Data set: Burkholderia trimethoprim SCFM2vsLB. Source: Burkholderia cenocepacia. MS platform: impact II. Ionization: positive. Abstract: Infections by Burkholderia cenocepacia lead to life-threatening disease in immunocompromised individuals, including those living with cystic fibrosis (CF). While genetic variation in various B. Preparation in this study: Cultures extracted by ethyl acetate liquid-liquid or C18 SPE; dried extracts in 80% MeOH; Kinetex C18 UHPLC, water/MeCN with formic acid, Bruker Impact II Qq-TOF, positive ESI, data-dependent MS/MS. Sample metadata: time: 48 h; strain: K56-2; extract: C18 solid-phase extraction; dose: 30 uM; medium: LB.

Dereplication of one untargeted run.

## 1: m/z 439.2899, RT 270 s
Mz: 229.154, intensity: 100, ion: C11H21N2O3+
Mz: 439.290, intensity: 90, ion: precursor
Mz: 70.064, intensity: 58, ion: C4H8N+
Mz: 326.206, intensity: 57
Mz: 211.143, intensity: 46, ion: C11H19N2O2+
Mz: 183.148, intensity: 19, ion: C10H19N2O+
Mz: 86.096, intensity: 17, ion: C5H12N+
Mz: 98.059, intensity: 12, ion: C5H8NO+
Mz: 230.157, intensity: 11
Mz: 327.210, intensity: 9
Mz: 126.054, intensity: 9, ion: C6H8NO2+
Mz: 212.146, intensity: 5
Mz: 71.068, intensity: 3
Mz: 308.196, intensity: 1
Mz: 167.117, intensity: 1
Best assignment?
C22H39N4O5+; most likely C22H38N4O5 as [M+H]+. No structure assigned. Class: Polypeptides. Confidence 0.99.
Candidates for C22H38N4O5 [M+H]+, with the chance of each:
0.04 CC(C)CC(N)C(=O)N1CCCC1C(=O)N1CCCC1C(=O)NC(CC(C)C)C(=O)O
0.04 CCC(C)C(NC(=O)C1CCCN1C(=O)C1CCCN1C(=O)C(N)CC(C)C)C(=O)O (in silico)
0.03 CCC(C)C(N)C(=O)N1CCCC1C(=O)N1CCCC1C(=O)NC(C(=O)O)C(C)CC (in silico)
0.03 CCC(C)C(N)C(=O)N1CCCC1C(=O)N1CCCC1C(=O)NC(CC(C)C)C(=O)O (in silico)
0.86 none of these

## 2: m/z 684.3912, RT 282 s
Mz: 230.112, intensity: 100
Mz: 243.133, intensity: 97
Mz: 684.391, intensity: 52, ion: precursor
Mz: 215.138, intensity: 25, ion: C10H19N2O3+
Mz: 86.096, intensity: 24, ion: C5H12N+
Mz: 455.285, intensity: 18
Mz: 70.064, intensity: 12, ion: C4H8N+
Mz: 356.217, intensity: 10
Mz: 213.086, intensity: 8
Mz: 133.060, intensity: 4, ion: C4H9N2O3+
Mz: 329.181, intensity: 4
Mz: 185.164, intensity: 4, ion: C10H21N2O+
Mz: 326.206, intensity: 2
Mz: 197.128, intensity: 2
Mz: 682.392, intensity: 2
Mz: 427.290, intensity: 1
Mz: 340.186, intensity: 1
What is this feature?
C31H54N7O10+; most likely C31H53N7O10 as [M+H]+. No structure assigned. Class: Carboxylic acids and derivatives. Confidence 0.98.

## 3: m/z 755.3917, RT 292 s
Mz: 229.154, intensity: 100, ion: C11H21N2O3+
Mz: 755.391, intensity: 65, ion: precursor
Mz: 212.102, intensity: 56, ion: C9H14N3O3+
Mz: 440.249, intensity: 29
Mz: 86.096, intensity: 17, ion: C5H12N+
Mz: 70.064, intensity: 17, ion: C4H8N+
Mz: 230.157, intensity: 14
Mz: 184.107, intensity: 13, ion: C8H14N3O2+
Mz: 377.224, intensity: 9
Mz: 167.081, intensity: 9, ion: C8H11N2O2+
Mz: 309.145, intensity: 8
Mz: 195.075, intensity: 7, ion: C9H11N2O3+
Mz: 343.196, intensity: 6
Mz: 213.105, intensity: 6
Mz: 203.066, intensity: 5
Mz: 316.149, intensity: 5
Mz: 527.245, intensity: 5
Mz: 326.171, intensity: 4
Mz: 300.119, intensity: 3
Mz: 264.133, intensity: 3
Mz: 397.134, intensity: 2
Mz: 413.203, intensity: 2
Which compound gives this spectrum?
C33H55N8O12+; most likely C33H54N8O12 as [M+H]+. No structure assigned. Confidence 0.96.

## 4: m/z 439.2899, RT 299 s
Mz: 229.154, intensity: 100, ion: C11H21N2O3+
Mz: 70.065, intensity: 83, ion: C4H8N+
Mz: 439.290, intensity: 81, ion: precursor
Mz: 211.143, intensity: 48, ion: C11H19N2O2+
Mz: 326.207, intensity: 42
Mz: 183.149, intensity: 29, ion: C10H19N2O+
Mz: 86.096, intensity: 24, ion: C5H12N+
Mz: 104.052, intensity: 14
Mz: 116.070, intensity: 12, ion: C5H10NO2+
Mz: 98.060, intensity: 12, ion: C5H8NO+
Mz: 261.090, intensity: 10
Mz: 126.054, intensity: 7, ion: C6H8NO2+
Mz: 147.112, intensity: 4
Mz: 188.073, intensity: 3
Mz: 263.137, intensity: 2
What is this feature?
C22H39N4O5+; most likely C22H38N4O5 as [M+H]+. No structure assigned. Class: Polypeptides. Confidence 0.99.
Candidates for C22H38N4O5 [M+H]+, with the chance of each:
0.04 CC(C)CC(N)C(=O)N1CCCC1C(=O)N1CCCC1C(=O)NC(CC(C)C)C(=O)O
0.04 CCC(C)C(NC(=O)C1CCCN1C(=O)C1CCCN1C(=O)C(N)CC(C)C)C(=O)O (in silico)
0.03 CCC(C)C(N)C(=O)N1CCCC1C(=O)N1CCCC1C(=O)NC(C(=O)O)C(C)CC (in silico)
0.03 CCC(C)C(N)C(=O)N1CCCC1C(=O)N1CCCC1C(=O)NC(CC(C)C)C(=O)O (in silico)
0.86 none of these

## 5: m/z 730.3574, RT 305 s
Mz: 730.360, intensity: 100, ion: precursor
Mz: 244.165, intensity: 68, ion: C11H22N3O3+
Mz: 217.133, intensity: 33, ion: C13H17N2O+
Mz: 70.065, intensity: 28, ion: C4H8N+
Mz: 340.132, intensity: 18
Mz: 147.112, intensity: 17, ion: C6H15N2O2+
Mz: 226.154, intensity: 15, ion: C11H20N3O2+
Mz: 129.102, intensity: 12, ion: C6H13N2O+
Mz: 245.168, intensity: 12
Mz: 84.080, intensity: 6, ion: C5H10N+
Mz: 391.233, intensity: 5
Mz: 218.136, intensity: 5
Mz: 167.081, intensity: 4, ion: C8H11N2O2+
Mz: 488.286, intensity: 4
Mz: 243.079, intensity: 4
Mz: 130.086, intensity: 4, ion: C6H12NO2+
Mz: 341.135, intensity: 3
Mz: 101.107, intensity: 3, ion: C5H13N2+
Mz: 257.095, intensity: 3
Mz: 227.140, intensity: 2
Mz: 215.084, intensity: 2
Mz: 312.137, intensity: 2
What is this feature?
C35H52N7O8S+; most likely C35H51N7O8S as [M+H]+. No structure assigned. Class: Carboxylic acids and derivatives. Confidence 0.99.

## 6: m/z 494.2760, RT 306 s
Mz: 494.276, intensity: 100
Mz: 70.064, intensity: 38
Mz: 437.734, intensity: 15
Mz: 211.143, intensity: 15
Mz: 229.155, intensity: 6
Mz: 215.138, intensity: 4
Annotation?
Unassigned.

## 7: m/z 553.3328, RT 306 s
Mz: 326.206, intensity: 100
Mz: 229.154, intensity: 60, ion: C11H21N2O3+
Mz: 200.139, intensity: 21, ion: C9H18N3O2+
Mz: 70.064, intensity: 20, ion: C4H8N+
Mz: 86.096, intensity: 12, ion: C5H12N+
Mz: 360.191, intensity: 12
Mz: 553.331, intensity: 11, ion: precursor
Mz: 263.139, intensity: 11, ion: C14H19N2O3+
Mz: 155.117, intensity: 5, ion: C8H15N2O+
Mz: 126.054, intensity: 4, ion: C6H8NO2+
Mz: 394.225, intensity: 4
Mz: 212.103, intensity: 3
Mz: 110.071, intensity: 3
Mz: 183.112, intensity: 3
Mz: 439.195, intensity: 3
Best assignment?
C26H45N6O7+; most likely C26H44N6O7 as [M+H]+. No structure assigned. Class: Polypeptides. Confidence 0.91.
Candidates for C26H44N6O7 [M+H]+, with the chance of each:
0.47 CCC(C)C(NC(=O)C(N)CC(N)=O)C(=O)N1CCCC1C(=O)N1CCCC1C(=O)NC(CC(C)C)C(=O)O
0.53 none of these

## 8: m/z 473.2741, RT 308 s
Mz: 229.154, intensity: 100, ion: C11H21N2O3+
Mz: 70.064, intensity: 43, ion: C4H8N+
Mz: 473.274, intensity: 28, ion: precursor
Mz: 217.133, intensity: 13, ion: C13H17N2O+
Mz: 120.080, intensity: 8, ion: C8H10N+
Mz: 245.128, intensity: 8, ion: C14H17N2O2+
Mz: 183.148, intensity: 3
Mz: 376.222, intensity: 3
Mz: 263.138, intensity: 3
Mz: 86.096, intensity: 2
Mz: 211.144, intensity: 2
Identity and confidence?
The ion is C25H37N4O5+. Class: Polypeptides. Confidence 0.94.

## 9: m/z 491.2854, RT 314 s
Mz: 229.154, intensity: 100, ion: C11H21N2O3+
Mz: 70.065, intensity: 40, ion: C4H8N+
Mz: 136.075, intensity: 21, ion: C8H10NO+
Mz: 211.143, intensity: 12, ion: C11H19N2O2+
Mz: 437.735, intensity: 12
Mz: 86.096, intensity: 9, ion: C5H12N+
Mz: 263.139, intensity: 6
Mz: 120.080, intensity: 4, ion: C8H10N+
What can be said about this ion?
C25H39N4O6+; most likely C25H38N4O6 as [M+H]+. No structure assigned. Confidence 0.97.
Candidates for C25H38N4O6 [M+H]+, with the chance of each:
0.45 tyrosyl-l-valyl-l-prolyl-l-leucine, CC(C)CC(NC(=O)C1CCCN1C(=O)C(NC(=O)C(N)Cc1ccc(O)cc1)C(C)C)C(=O)O
0.04 CCC(C)C(NC(=O)C1CCCN1C(=O)C(NC(=O)C(N)Cc1ccc(O)cc1)C(C)C)C(=O)O (in silico)
0.51 none of these

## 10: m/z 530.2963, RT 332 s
Mz: 229.154, intensity: 100, ion: C11H21N2O3+
Mz: 530.297, intensity: 75, ion: precursor
Mz: 127.086, intensity: 44, ion: C6H11N2O+
Mz: 155.081, intensity: 40, ion: C7H11N2O2+
Mz: 70.065, intensity: 28, ion: C4H8N+
Mz: 230.157, intensity: 15
Mz: 302.149, intensity: 13, ion: C16H20N3O3+
Mz: 120.080, intensity: 12, ion: C8H10N+
Mz: 376.222, intensity: 12
Mz: 284.139, intensity: 7
Mz: 183.149, intensity: 4, ion: C10H19N2O+
Mz: 399.201, intensity: 4
Mz: 128.089, intensity: 4
Mz: 156.084, intensity: 4
Mz: 217.133, intensity: 3
Mz: 256.144, intensity: 2
Mz: 377.225, intensity: 2
Mz: 274.154, intensity: 2
Mz: 71.068, intensity: 2
Mz: 303.152, intensity: 2
Mz: 512.285, intensity: 2
Mz: 245.128, intensity: 1
What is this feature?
C27H40N5O6+; most likely C27H39N5O6 as [M+H]+. No structure assigned. Class: Polypeptides. Confidence 1.00.
Candidates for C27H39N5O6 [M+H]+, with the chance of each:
0.49 CCC(C)C(NC(=O)C1CCCN1C(=O)C(Cc1ccccc1)NC(=O)C1CCCN1C(=O)CN)C(=O)O
0.21 CC(C)CC(NC(=O)C1CCCN1C(=O)C(Cc1ccccc1)NC(=O)C1CCCN1C(=O)CN)C(=O)O
0.30 none of these

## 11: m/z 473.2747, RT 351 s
Mz: 229.154, intensity: 100, ion: C11H21N2O3+
Mz: 70.065, intensity: 60, ion: C4H8N+
Mz: 473.275, intensity: 40, ion: precursor
Mz: 120.080, intensity: 15, ion: C8H10N+
Mz: 217.133, intensity: 14, ion: C13H17N2O+
Mz: 86.096, intensity: 8, ion: C5H12N+
Mz: 183.149, intensity: 5, ion: C10H19N2O+
What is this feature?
The ion is C25H37N4O5+. Class: Polypeptides. Confidence 0.94.

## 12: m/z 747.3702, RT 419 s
Mz: 233.128, intensity: 100, ion: C13H17N2O2+
Mz: 376.186, intensity: 57
Mz: 632.306, intensity: 35, ion: C34H42N5O7+
Mz: 261.123, intensity: 33, ion: C14H17N2O3+
Mz: 70.065, intensity: 33, ion: C4H8N+
Mz: 747.369, intensity: 24, ion: precursor
Mz: 86.096, intensity: 23, ion: C5H12N+
Mz: 234.131, intensity: 15
Mz: 116.070, intensity: 13, ion: C5H10NO2+
Mz: 279.133, intensity: 12
Mz: 377.189, intensity: 11
Mz: 136.075, intensity: 7, ion: C8H10NO+
Mz: 604.312, intensity: 6
Mz: 469.243, intensity: 5
Mz: 372.191, intensity: 5
Mz: 231.112, intensity: 3
Mz: 211.144, intensity: 2
Mz: 489.269, intensity: 2
Mz: 344.196, intensity: 2
Mz: 259.107, intensity: 2
Mz: 183.149, intensity: 2
Mz: 87.099, intensity: 1
Annotation?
C39H51N6O9+; most likely C39H50N6O9 as [M+H]+. No structure assigned. Class: Polypeptides. Confidence 0.99.
Candidates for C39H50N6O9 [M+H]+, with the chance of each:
0.16 CC(C)CC(NC(=O)C(Cc1ccccc1)NC(=O)C1CCC(=O)N1)C(=O)N1CCCC1C(=O)NC(Cc1ccc(O)cc1)C(=O)N1CCCC1C(=O)O (in silico)
0.84 none of these
